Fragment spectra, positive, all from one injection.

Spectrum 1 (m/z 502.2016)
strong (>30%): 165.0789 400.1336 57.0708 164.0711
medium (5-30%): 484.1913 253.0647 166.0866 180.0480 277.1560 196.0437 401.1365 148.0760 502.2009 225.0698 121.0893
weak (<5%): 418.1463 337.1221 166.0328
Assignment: Likely formula C25H31N3O6S ([M+H]+, ion C25H32N3O6S+). Likely class: Benzene and substituted derivatives. Confidence 0.93. Observed at 1401 s.
Peak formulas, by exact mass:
57.0708 C4H9+
148.0760 C9H10NO+
164.0711 C9H10NO2+
165.0789 C9H11NO2+•
166.0866 C9H12NO2+
180.0480 C9H10NOS+
196.0437 C9H10NO2S+
225.0698 C10H13N2O2S+
277.1560 C15H21N2O3+
400.1336 C20H22N3O4S+
418.1463 C20H24N3O5S+ loss of C5H8O
484.1913 C25H30N3O5S+ loss of H2O
502.2009 C25H32N3O6S+ (precursor)

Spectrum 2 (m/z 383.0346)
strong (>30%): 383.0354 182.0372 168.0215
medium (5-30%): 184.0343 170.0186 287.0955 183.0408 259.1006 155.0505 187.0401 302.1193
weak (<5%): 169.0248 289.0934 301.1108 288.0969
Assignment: Unassigned. Observed at 1407 s.

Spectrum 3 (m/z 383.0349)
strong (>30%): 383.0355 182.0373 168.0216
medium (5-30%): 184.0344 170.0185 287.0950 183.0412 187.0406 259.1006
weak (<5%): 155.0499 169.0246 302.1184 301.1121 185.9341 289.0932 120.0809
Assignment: No confident match or formula. Observed at 1413 s.

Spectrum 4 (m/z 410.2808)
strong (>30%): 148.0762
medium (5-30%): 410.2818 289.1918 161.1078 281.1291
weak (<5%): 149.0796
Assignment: Likely formula C25H35N3O2 ([M+H]+, ion C25H36N3O2+). Likely class: Benzene and substituted derivatives. Confidence 0.99. Observed at 1426 s.
Peak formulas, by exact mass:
148.0762 C9H10NO+
161.1078 C10H13N2+
281.1291 C17H17N2O2+
289.1918 C17H25N2O2+
410.2818 C25H36N3O2+ (precursor)

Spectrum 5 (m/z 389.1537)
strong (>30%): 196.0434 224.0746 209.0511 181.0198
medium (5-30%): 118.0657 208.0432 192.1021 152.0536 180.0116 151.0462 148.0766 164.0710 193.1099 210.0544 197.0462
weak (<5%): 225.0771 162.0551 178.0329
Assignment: No confident match or formula. Observed at 1428 s.

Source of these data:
Source given for the study: environmental samples
Sample metadata: method: hydroxyl derivatization
Project: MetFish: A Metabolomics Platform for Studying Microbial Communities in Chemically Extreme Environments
